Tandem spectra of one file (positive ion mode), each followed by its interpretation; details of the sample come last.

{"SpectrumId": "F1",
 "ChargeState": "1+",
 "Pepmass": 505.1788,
 "data": [[97.0297,34,"C5H5O2+"],[103.0405,9,"C4H7O3+"],[115.0392,8,"C5H7O3+"],[127.0403,66,"C6H7O3+"],[128.0423,13],[139.0361,5],[145.0503,100,"C6H9O4+"],[146.0599,7],[163.0601,91,"C6H11O5+"],[164.0619,11],[170.0302,6],[180.0443,5],[191.0397,6],[200.0433,6],[209.0534,5],[215.0503,5],[229.0708,8,"C10H13O6+"],[272.0699,14],[275.9889,5],[281.0678,6],[290.0221,6],[353.0822,8]]}
Annotation: Likely formula C18H32O16 ([M+H]+, ion C18H33O16+). Likely class: Organooxygen compounds. It comes off at 1.3 min.
Structure candidates for C18H32O16 [M+H]+, most likely first: Melezitose, OCC1OC(OC2C(O)C(CO)OC2(CO)OC2OC(CO)C(O)C(O)C2O)C(O)C(O)C1O, p=10%; not listed, p=90%

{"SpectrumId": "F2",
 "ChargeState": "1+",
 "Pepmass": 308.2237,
 "data": [[109.1012,1],[110.1078,1],[122.0630,2],[123.0698,2],[123.1192,2],[136.0756,3,"C8H10NO+"],[137.0936,1],[173.1318,1],[179.1315,8],[180.1413,2],[190.1322,1],[192.1437,3],[193.1408,1],[195.1039,2],[206.1556,1],[231.0538,1],[262.2139,14,"C17H28NO+ (loss of CH2O2)"],[263.2170,3],[290.2106,64,"C18H28NO2+ (loss of H2O)"],[291.2147,13],[292.2224,1],[308.2215,100,"C18H30NO3+ (precursor)"]]}
Annotation: Likely formula C18H29NO3 ([M+H]+, ion C18H30NO3+). It comes off at 8.8 min.
Structure candidates for C18H29NO3 [M+H]+, most likely first: 1-hydroxy-12-(5-hydroxy-6-methylpyridin-2-yl)dodecan-6-one, Cc1nc(CCCCCCC(=O)CCCCCO)ccc1O, p=6%; 12-(4-hydroxyanilino)dodecanoic acid, O=C(O)CCCCCCCCCCCNc1ccc(O)cc1, p=4%; O=C(O)CC1(CN2CC3(CCCCC3)CC2=O)CCCCC1, p=3%; not listed, p=87%

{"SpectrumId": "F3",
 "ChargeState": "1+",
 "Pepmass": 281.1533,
 "data": [[107.0499,38,"C7H7O+"],[108.0461,7],[109.0985,6],[110.0688,9],[129.0673,6],[131.0645,6],[133.0658,27,"C9H9O+"],[145.0694,7],[147.0825,12],[159.0803,11,"C11H11O+"],[161.0958,8,"C11H13O+"],[181.0615,10],[183.0789,14,"C13H11O+ (loss of C6H10O)"],[193.0613,7],[197.0568,19],[197.0976,11,"C14H13O+ (loss of C5H8O)"],[199.0744,20,"C13H11O2+ (loss of C6H10)"],[207.0830,6],[211.0747,100,"C14H11O2+ (loss of C5H10)"],[212.0790,7],[225.0899,27,"C15H13O2+ (loss of C4H8)"],[281.1516,10,"C19H21O2+ (precursor)"]]}
Annotation: Composition C19H21O2+; not identified further. It comes off at 9.1 min.
Structure candidates for C19H20O2 [M+H]+, most likely first: 4-O-Methylhonokiol, C=CCc1ccc(O)c(-c2ccc(OC)c(CC=C)c2)c1, p=24%; 4-(4-methoxy-3-prop-2-enylphenyl)-2-prop-2-enylphenol, C=CCc1cc(-c2ccc(OC)c(CC=C)c2)ccc1O, p=4%; not listed, p=72%

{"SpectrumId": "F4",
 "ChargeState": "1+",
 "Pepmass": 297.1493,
 "data": [[102.0462,8],[107.0510,12,"C7H7O+"],[119.0488,9,"C8H7O+"],[121.0674,7],[129.0704,9,"C10H9+"],[130.0424,7],[131.0501,7,"C9H7O+"],[132.0562,8],[135.0490,6],[135.0827,7],[142.0770,6],[147.0490,6],[148.0515,15],[149.0905,6],[199.0741,13,"C13H11O2+ (loss of C6H10O)"],[207.0813,7,"C15H11O+ (loss of C4H10O2)"],[211.0751,100,"C14H11O2+ (loss of C5H10O)"],[225.0899,10,"C15H13O2+ (loss of C4H8O)"],[227.0718,7,"C14H11O3+ (loss of C5H10)"],[237.0901,10,"C16H13O2+ (loss of C3H8O)"],[241.0851,13,"C15H13O3+ (loss of C4H8)"],[282.3124,7]]}
Annotation: Best ion formula, uncertain: C19H21O3+. It comes off at 9.3 min.

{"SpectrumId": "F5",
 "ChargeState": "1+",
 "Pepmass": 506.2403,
 "data": [[107.0494,5,"C7H7O+"],[131.0493,3],[133.0647,5,"C9H9O+"],[137.0601,5,"C8H9O2+"],[147.0446,2],[147.0816,3],[161.0598,11,"C10H9O2+"],[162.0675,13],[163.0759,5,"C10H11O2+"],[171.0814,3],[175.0748,4,"C11H11O2+"],[185.0975,10,"C13H13O+"],[215.1076,3],[216.1143,2],[229.0858,7,"C14H13O3+"],[235.0767,11,"C16H11O2+"],[249.1239,5],[255.1008,4,"C16H15O3+"],[267.1026,8,"C17H15O3+"],[277.1232,8,"C19H17O2+"],[309.1482,100,"C20H21O3+"],[310.1516,23]]}
Annotation: Likely formula C26H32O9 ([M+NH4]+, ion C26H36NO9+). It comes off at 9.4 min.

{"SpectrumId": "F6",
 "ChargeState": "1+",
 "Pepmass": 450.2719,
 "data": [[97.1034,5],[107.0877,4],[109.0969,2],[125.0965,24,"C8H13O+"],[126.1003,4],[135.0797,3],[143.1080,3],[153.0912,5,"C9H13O2+"],[171.1019,19,"C9H15O3+"],[189.1122,37,"C9H17O4+"],[190.1152,4],[213.1139,2],[227.1269,100,"C12H19O4+"],[228.1315,14],[245.1382,56,"C12H21O5+"],[246.1416,8],[247.0905,2],[247.1456,3],[397.2218,21,"C21H33O7+ (loss of 2 H2O + NH3)"],[398.2241,4],[415.2317,28,"C21H35O8+ (loss of H2O + NH3)"],[416.2350,6]]}
Annotation: Best ion formula, uncertain: C21H40NO9+. It comes off at 9.8 min.

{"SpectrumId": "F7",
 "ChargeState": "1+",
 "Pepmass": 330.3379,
 "data": [[95.0860,1,"C7H11+"],[102.0924,1],[105.0693,1],[106.0860,3],[107.0905,1],[109.1013,1,"C8H13+"],[123.0790,1],[149.0594,3],[163.1103,1],[211.1290,1],[268.2971,1,"C18H38N+ (loss of C2H6O2)"],[286.3122,2,"C18H40NO+ (loss of C2H4O)"],[287.3150,1],[293.2111,1],[312.3255,14,"C20H42NO+ (loss of H2O)"],[313.3275,3],[330.3354,100,"C20H44NO2+ (precursor)"]]}
Annotation: Composition C20H44NO2+; not identified further. It comes off at 10.0 min.

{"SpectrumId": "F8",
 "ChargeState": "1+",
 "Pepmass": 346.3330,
 "data": [[95.0580,1],[97.0677,1],[118.0866,5,"C5H12NO2+"],[121.0662,2],[121.1056,1],[122.0812,5,"C4H12NO3+"],[147.1195,1],[149.1322,1],[163.0701,1],[163.1095,2],[165.0883,1],[167.0723,1],[175.0708,2],[255.2893,1],[284.2978,2],[298.3096,100,"C19H40NO+ (loss of CH4O2)"],[299.3119,22],[300.3157,1],[302.3065,2],[328.3233,6,"C20H42NO2+ (loss of H2O)"],[329.3344,1],[346.3310,83,"C20H44NO3+ (precursor)"]]}
Annotation: Composition C20H44NO3+; not identified further. Likely class: Organonitrogen compounds. It comes off at 10.0 min.
Structure candidates for C20H44NO3 [M]+, most likely first: CCCCCCCCCCCCCCCC[N+](O)(CCO)CCO (in silico), p=18%; not listed, p=82%

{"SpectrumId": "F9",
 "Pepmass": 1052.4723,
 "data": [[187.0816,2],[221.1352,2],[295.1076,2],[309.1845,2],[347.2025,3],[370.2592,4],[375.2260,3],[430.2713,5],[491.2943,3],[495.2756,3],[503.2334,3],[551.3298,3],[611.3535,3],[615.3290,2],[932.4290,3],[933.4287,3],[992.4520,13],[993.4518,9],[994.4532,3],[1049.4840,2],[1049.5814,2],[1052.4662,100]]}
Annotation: Unassigned. It comes off at 10.7 min.

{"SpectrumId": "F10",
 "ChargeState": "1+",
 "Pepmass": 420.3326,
 "data": [[102.0562,22,"C4H8NO2+"],[105.0316,13,"C7H5O+"],[116.0698,89,"C5H10NO2+"],[118.0888,35],[120.0655,70,"C4H10NO3+"],[132.0672,50,"C5H10NO3+"],[144.0652,71,"C6H10NO3+"],[145.0706,21],[146.0794,13,"C6H12NO3+"],[149.0607,87,"C9H9O2+"],[162.0756,100,"C6H12NO4+"],[185.0782,13],[298.3040,14],[326.3028,25,"C20H40NO2+ (loss of C2H6O4)"],[338.3031,14,"C21H40NO2+ (loss of CH6O4)"],[354.2977,15,"C21H40NO3+ (loss of CH6O3)"],[356.3139,51,"C21H42NO3+ (loss of CH2O2 + H2O)"],[374.3278,25,"C21H44NO4+ (loss of CH2O2)"],[375.3278,20],[384.3185,17],[402.3257,40,"C22H44NO5+ (loss of H2O)"],[420.3331,89,"C22H46NO6+ (precursor)"]]}
Annotation: Likely formula C22H45NO6 ([M+H]+, ion C22H46NO6+). It comes off at 10.9 min.

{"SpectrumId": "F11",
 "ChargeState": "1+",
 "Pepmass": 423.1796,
 "data": [[107.0838,1],[159.1239,1],[163.0752,2,"C10H11O2+"],[171.0099,1],[184.0295,1],[195.0965,1],[225.0719,1],[301.1418,29],[302.1475,3],[303.1533,1],[365.1463,1],[421.2553,1],[423.1776,100,"C23H28NaO6+ (precursor)"]]}
Annotation: Likely formula C23H28O6 ([M+Na]+, ion C23H28NaO6+). Likely class: Benzene and substituted derivatives. It comes off at 11.4 min.
Structure candidates for C23H28O6 [M+Na]+, most likely first: 2-[2-(2-benzoyloxypropoxy)propoxy]propyl benzoate, CC(COC(=O)c1ccccc1)OCC(C)OCC(C)OC(=O)c1ccccc1, p=28%; [1-benzoyloxy-1-hydroxy-2-(1-hydroxypropyl)hexyl] benzoate, CCCCC(C(O)CC)C(O)(OC(=O)c1ccccc1)OC(=O)c1ccccc1, p=5%; (1-benzoyloxy-4-ethyl-3,5-dihydroxyheptyl) benzoate, CCC(O)C(CC)C(O)CC(OC(=O)c1ccccc1)OC(=O)c1ccccc1, p=5%; 3-[3-(3-benzoyloxypropoxy)propoxy]propyl benzoate, O=C(OCCCOCCCOCCCOC(=O)c1ccccc1)c1ccccc1, p=5%; (1-benzoyloxy-3,5-dihydroxy-2,4-dimethylheptyl) benzoate, CCC(O)C(C)C(O)C(C)C(OC(=O)c1ccccc1)OC(=O)c1ccccc1, p=4%; not listed, p=53%

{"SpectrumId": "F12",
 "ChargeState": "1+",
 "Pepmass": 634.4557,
 "data": [[121.0657,29,"C8H9O+"],[133.0859,42,"C6H13O3+"],[147.0780,13],[165.0953,14],[177.1125,21,"C8H17O4+"],[247.2048,56,"C17H27O+"],[248.2054,16],[260.1634,25,"C16H22NO2+"],[278.1743,18,"C16H24NO3+"],[291.2295,100,"C19H31O2+"],[292.2292,14,"C18H30NO2+"],[317.2495,11,"C21H33O2+"],[319.2190,13],[337.1022,74],[338.1089,14,"C12H20NO10+"],[339.1753,27],[365.1328,28],[402.1919,16],[514.3091,14],[574.3304,25],[575.3352,19],[617.4031,18]]}
Annotation: Composition C33H64NO10+; not identified further. It comes off at 11.5 min.

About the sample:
Study organism: Colostethus panamansis
Mass spectrometer: maXis
Study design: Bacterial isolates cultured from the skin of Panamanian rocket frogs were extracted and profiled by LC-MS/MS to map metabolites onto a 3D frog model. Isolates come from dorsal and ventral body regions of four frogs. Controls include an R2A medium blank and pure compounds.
Setting: dorsal skin
Medium: R2A broth
Extract: ethyl acetate
Title: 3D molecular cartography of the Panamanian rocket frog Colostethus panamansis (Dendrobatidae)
Keywords: Colostethus panamansis, 3D molecular cartography, skin-associated bacteria
